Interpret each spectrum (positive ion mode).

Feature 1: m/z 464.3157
95.091|3
155.015|4
247.243|3 [C18H31+]
292.303|38 [C20H38N+]
293.309|12
310.313|13 [C20H40NO+]
327.293|6 [C20H39O3+]
446.310|6 [C23H45NO5P+ (loss of H2O)]
448.335|3
464.315|100 [C23H47NO6P+ (precursor)]
Interpretation: C23H47NO6P+; most likely C23H46NO6P as [M+H]+. No structure assigned. Likely class: Glycerophospholipids. RT = 8.0 min.
Possible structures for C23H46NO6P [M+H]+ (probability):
  CCCCCC=CCC=CCCCCCCCCNCCOP(=O)(O)OCC(O)CO (in silico) (0.14)
  other (0.86)

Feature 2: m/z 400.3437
85.028|22 [C4H5O2+]
135.116|2 [C10H15+]
144.101|1
197.085|2
239.238|2 [C16H31O+]
264.272|2 [C18H34N+]
299.164|2
341.271|4 [C20H37O4+ (loss of C3H9N)]
380.299|2
400.344|100 [C23H46NO4+ (precursor)]
Interpretation: Composition C23H46NO4+; not identified further. Likely class: Fatty Acyls. RT = 8.0 min

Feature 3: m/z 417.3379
107.084|15
149.132|20 [C11H17+]
161.134|26 [C12H17+]
189.168|30
197.082|28
198.086|19
237.115|21
399.330|100 [C27H43O2+ (loss of H2O)]
400.334|25
401.231|22
Interpretation: Composition C27H45O3+; not identified further. RT = 8.1 min.
Possible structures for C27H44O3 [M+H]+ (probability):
  Calcitriol, C=C1C(=CC=C2CCCC3(C)C2CCC3C(C)CCCC(C)(C)O)CC(O)CC1O (0.21)
  3-hydroxy-5-cholestenoic acid, CC(CCCC(C)C1CCC2C3CC=C4CC(O)CCC4(C)C3CCC12C)C(=O)O (0.14)
  Secalciferol, C=C1CCC(O)CC1=CC=C1CCCC2(C)C1CCC2C(C)CCC(O)C(C)(C)O (0.11)
  other (0.54)

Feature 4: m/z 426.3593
83.086|1 [C6H11+]
85.028|16 [C4H5O2+]
86.096|1 [C5H12N+]
144.103|3 [C7H14NO2+]
149.098|11 [C10H13O+]
243.145|2
367.288|4 [C22H39O4+ (loss of C3H9N)]
393.293|3
411.367|1
426.359|100 [C25H48NO4+ (precursor)]
Interpretation: Composition C25H48NO4+; not identified further. Likely class: Fatty Acyls. RT = 8.2 min

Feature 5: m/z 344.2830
76.040|36 [C2H6NO2+]
81.072|6 [C6H9+]
121.101|13 [C9H13+]
123.119|6 [C9H15+]
135.117|14 [C10H15+]
233.241|7
251.240|15 [C17H31O+ (loss of C2H7NO3)]
326.270|100 [C19H36NO3+ (loss of H2O)]
327.278|9
344.283|60 [C19H38NO4+ (precursor)]
Interpretation: Composition C19H38NO4+; not identified further. RT = 8.2 min

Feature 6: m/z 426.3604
85.029|20 [C4H5O2+]
144.102|2 [C7H14NO2+]
149.098|11 [C10H13O+]
255.151|1
265.248|2
367.285|3 [C22H39O4+ (loss of C3H9N)]
393.295|4
407.312|1
411.365|2
426.360|100 [C25H48NO4+ (precursor)]
Interpretation: Composition C25H48NO4+; not identified further. Likely class: Fatty Acyls. RT = 8.2 min

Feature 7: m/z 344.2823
76.039|40 [C2H6NO2+]
135.118|12 [C10H15+]
264.271|78 [C18H34N+ (loss of CH4O4)]
265.276|12
306.287|17
324.293|54
325.295|11
326.269|100 [C19H36NO3+ (loss of H2O)]
327.272|22
344.279|99 [C19H38NO4+ (precursor)]
Interpretation: Composition C19H38NO4+; not identified further. RT = 8.3 min

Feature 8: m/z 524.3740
88.039|7 [C3H6NO2+]
104.107|18 [C5H14NO+]
184.076|68
341.308|42 [C21H41O3+]
342.309|10
421.274|7 [C21H42O6P+]
506.366|6 [C26H53NO6P+ (loss of H2O)]
508.301|9
522.328|6
524.374|100 [C26H55NO7P+ (precursor)]
Interpretation: Composition C26H55NO7P+; not identified further. Likely class: Glycerophospholipids. RT = 8.4 min

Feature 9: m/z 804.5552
146.985|3
184.076|100
185.077|5
621.485|6
745.485|5 [C43H70O8P+ (loss of C3H9N)]
804.549|17
Interpretation: [M+H]+ of PC 38:7, C46H78NO8P. RT = 8.4 min

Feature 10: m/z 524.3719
104.108|20 [C5H14NO+]
125.000|5 [C2H6O4P+]
184.075|67 [C5H15NO4P+]
185.078|4
341.307|19 [C21H41O3+]
342.308|3
421.273|3 [C21H42O6P+]
506.362|4 [C26H53NO6P+ (loss of H2O)]
521.332|3
524.373|100 [C26H55NO7P+ (precursor)]
Interpretation: Composition C26H55NO7P+; not identified further. Likely class: Glycerophospholipids. RT = 8.4 min

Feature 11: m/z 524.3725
104.107|18 [C5H14NO+]
125.001|7 [C2H6O4P+]
173.025|4
184.076|72
185.077|5
341.308|19 [C21H41O3+]
342.314|3
506.359|7 [C26H53NO6P+ (loss of H2O)]
521.314|4
524.372|100 [C26H55NO7P+ (precursor)]
Interpretation: Composition C26H55NO7P+; not identified further. Likely class: Glycerophospholipids. RT = 8.4 min

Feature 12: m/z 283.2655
83.085|21 [C6H11+]
125.097|21 [C8H13O+]
139.112|27 [C9H15O+]
153.128|25 [C10H17O+]
167.146|22 [C11H19O+]
177.165|27
181.161|21 [C12H21O+]
247.245|58 [C18H31+ (loss of 2 H2O)]
265.254|100 [C18H33O+ (loss of H2O)]
283.264|42 [C18H35O2+ (precursor)]
Interpretation: Composition C18H35O2+; not identified further. RT = 8.5 min

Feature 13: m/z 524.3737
104.108|27 [C5H14NO+]
184.075|73 [C5H15NO4P+]
341.306|21 [C21H41O3+]
342.320|6 [C24H40N+]
487.339|7
505.338|7
506.343|7
521.289|7
522.352|13
524.370|100 [C26H55NO7P+ (precursor)]
Interpretation: Composition C26H55NO7P+; not identified further. Likely class: Glycerophospholipids. RT = 8.6 min

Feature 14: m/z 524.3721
81.070|10 [C6H9+]
104.107|20 [C5H14NO+]
137.133|10 [C10H17+]
184.076|81
341.310|20
505.353|15
506.363|17 [C26H53NO6P+ (loss of H2O)]
521.325|11
522.368|12
524.371|100 [C26H55NO7P+ (precursor)]
Interpretation: Composition C26H55NO7P+; not identified further. Likely class: Glycerophospholipids. RT = 8.6 min

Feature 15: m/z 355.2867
109.101|15 [C8H13+]
123.118|10 [C9H15+]
133.102|10 [C10H13+]
147.121|11
245.228|36 [C18H29+]
263.240|100 [C18H31O+ (loss of C3H8O3)]
264.244|21
337.277|59 [C21H37O3+ (loss of H2O)]
338.276|16
355.290|10 [C21H39O4+ (precursor)]
Interpretation: C21H39O4+; most likely C21H38O4 as [M+H]+. No structure assigned. Likely class: Fatty Acyls. RT = 9.0 min

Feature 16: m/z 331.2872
111.121|15
149.131|12
207.137|12
239.238|100 [C16H31O+ (loss of C3H8O3)]
257.246|19
313.274|49 [C19H37O3+ (loss of H2O)]
314.242|12
314.284|31
329.194|12
329.231|12
Interpretation: Composition C19H39O4+; not identified further. RT = 9.5 min.
Possible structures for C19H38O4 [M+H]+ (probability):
  3-[(E)-5-hydroxyhexadec-6-enoxy]propane-1,2-diol, CCCCCCCCCC=CC(O)CCCCOCC(O)CO (0.04)
  Ceratodictyol, CCCCCCCCCCC(O)C=CCCCOCC(O)CO (0.04)
  other (0.92)

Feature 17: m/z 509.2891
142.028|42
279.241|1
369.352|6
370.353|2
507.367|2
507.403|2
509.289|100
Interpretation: Composition C29H42NaO6+; not identified further. Another ion of the same compound would help confirm this. RT = 9.6 min

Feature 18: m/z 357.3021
83.086|13 [C6H11+]
95.085|13 [C7H11+]
121.104|16 [C9H13+]
132.105|13
247.246|22 [C18H31+]
265.256|100 [C18H33O+ (loss of C3H8O3)]
283.270|16
339.292|99 [C21H39O3+ (loss of H2O)]
340.296|19
355.283|13
Interpretation: C21H41O4+; most likely C21H40O4 as [M+H]+. No structure assigned. Likely class: Glycerolipids. RT = 9.7 min

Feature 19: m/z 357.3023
121.101|10 [C9H13+]
135.118|10 [C10H15+]
149.133|8 [C11H17+]
247.245|43 [C18H31+]
265.255|100 [C18H33O+ (loss of C3H8O3)]
266.254|19
283.264|9 [C18H35O2+ (loss of C3H6O2)]
339.290|58 [C21H39O3+ (loss of H2O)]
340.294|10
357.300|21 [C21H41O4+ (precursor)]
Interpretation: C21H41O4+; most likely C21H40O4 as [M+H]+. No structure assigned. Likely class: Glycerolipids. RT = 9.7 min

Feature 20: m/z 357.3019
95.086|10 [C7H11+]
121.102|16 [C9H13+]
135.118|9 [C10H15+]
247.243|23 [C18H31+]
248.246|12
265.255|100 [C18H33O+ (loss of C3H8O3)]
266.258|13
283.266|12 [C18H35O2+ (loss of C3H6O2)]
339.290|53 [C21H39O3+ (loss of H2O)]
357.302|24 [C21H41O4+ (precursor)]
Interpretation: C21H41O4+; most likely C21H40O4 as [M+H]+. No structure assigned. Likely class: Glycerolipids. RT = 9.7 min

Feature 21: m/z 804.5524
86.097|5 [C5H12N+]
125.000|6 [C2H6O4P+]
146.984|14 [C4H4O4P+]
184.076|100
599.506|5
621.487|22
622.491|10
745.480|16 [C43H70O8P+ (loss of C3H9N)]
746.483|7
804.553|75 [C46H79NO8P+ (precursor)]
Interpretation: [M+H]+ of PC 38:7, C46H78NO8P. RT = 10.1 min

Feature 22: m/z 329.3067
83.086|19 [C6H11+]
111.114|16
121.103|16 [C9H13+]
149.134|22 [C11H17+]
153.132|19
247.245|14 [C18H31+ (loss of C2H10O3)]
265.254|38 [C18H33O+ (loss of C2H8O2)]
286.317|15
311.297|100 [C20H39O2+ (loss of H2O)]
312.298|19
Interpretation: C20H41O3+; most likely C20H40O3 as [M+H]+. No structure assigned. Likely class: Fatty Acyls. RT = 10.4 min.
Possible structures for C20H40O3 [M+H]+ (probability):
  ethyl 12-hydroxyoctadecanoate, CCCCCCC(O)CCCCCCCCCCC(=O)OCC (0.09)
  ethyl 10-hydroxyoctadecanoate, CCCCCCCCC(O)CCCCCCCCC(=O)OCC (0.07)
  ethyl 9-hydroxyoctadecanoate, CCCCCCCCCC(O)CCCCCCCC(=O)OCC (0.06)
  other (0.78)

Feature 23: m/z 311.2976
97.103|14 [C7H13+]
109.104|14
121.104|11 [C9H13+]
123.117|15 [C9H15+]
135.119|20 [C10H15+]
149.136|11
247.243|48 [C18H31+ (loss of C2H8O2)]
265.255|60 [C18H33O+ (loss of C2H6O)]
270.281|13
311.297|100 [C20H39O2+ (precursor)]
Interpretation: C20H39O2+; most likely C20H38O2 as [M+H]+. No structure assigned. Likely class: Fatty Acyls. RT = 10.4 min

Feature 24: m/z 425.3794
109.102|14 [C8H13+]
121.103|22 [C9H13+]
147.118|17 [C11H15+]
149.132|18 [C11H17+]
161.136|14 [C12H17+]
177.167|15 [C13H21+]
231.210|18
407.369|47 [C30H47+ (loss of H2O)]
409.393|14
425.378|100 [C30H49O+ (precursor)]
Interpretation: Composition C30H49O+; not identified further. RT = 10.9 min

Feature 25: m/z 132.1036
86.096|100 [C5H12N+ (loss of CH2O2)]
87.100|5
111.021|5
132.104|86 [C6H14NO2+ (precursor)]
Interpretation: C6H14NO2+; most likely C6H13NO2 as [M+H]+. No structure assigned. Likely class: Carboxylic acids and derivatives. RT = 11.1 min.
Possible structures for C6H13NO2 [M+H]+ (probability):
  Leucine, CC(C)CC(N)C(=O)O (0.27)
  Isoleucine, CCC(C)C(N)C(=O)O (0.09)
  other (0.64)

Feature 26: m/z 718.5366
81.071|3
125.003|3
184.076|100
185.078|4
563.508|6 [C36H67O4+]
577.519|94
578.526|24 [C33H73NO4P+]
579.521|6
716.571|10
718.538|31 [C39H77NO8P+ (precursor)]
Interpretation: Composition C39H77NO8P+; not identified further. Likely class: Glycerophospholipids. RT = 11.5 min

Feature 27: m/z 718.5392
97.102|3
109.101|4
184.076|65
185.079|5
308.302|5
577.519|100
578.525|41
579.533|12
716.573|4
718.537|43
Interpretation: Composition C39H77NO8P+; not identified further. Likely class: Glycerophospholipids. RT = 11.7 min

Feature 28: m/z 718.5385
125.001|5 [C2H6O4P+]
184.076|49
185.081|3
239.239|5 [C16H31O+]
265.254|5 [C18H33O+]
308.295|4 [C20H38NO+]
577.520|100
578.523|48
579.525|7
718.539|33 [C39H77NO8P+ (precursor)]
Interpretation: Composition C39H77NO8P+; not identified further. Likely class: Glycerophospholipids. RT = 11.7 min

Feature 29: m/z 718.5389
184.076|43
308.296|5 [C20H38NO+]
313.274|4
577.521|100 [C37H69O4+]
578.523|37
579.523|8 [C33H72O5P+]
718.540|43 [C39H77NO8P+ (precursor)]
Interpretation: Composition C39H77NO8P+; not identified further. Likely class: Glycerophospholipids. RT = 11.7 min

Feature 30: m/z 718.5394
184.075|43 [C5H15NO4P+]
265.255|4
282.284|4 [C18H36NO+]
577.520|100 [C37H69O4+]
578.524|42
579.529|7
718.539|35 [C39H77NO8P+ (precursor)]
Interpretation: Composition C39H77NO8P+; not identified further. Likely class: Glycerophospholipids. RT = 11.7 min

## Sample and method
Organism or sample type: Mus musculus
Instrument: maXis
Strain: C57Bl/6
Health: NASH, HCC, CD8KO
Genotype: Cd8a knockout
Method: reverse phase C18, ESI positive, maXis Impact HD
Extract: ethanol-water (9:1)
Treatment: high-fat diet
Material: feces
Time: 11 months
Antibiotics: none
Title: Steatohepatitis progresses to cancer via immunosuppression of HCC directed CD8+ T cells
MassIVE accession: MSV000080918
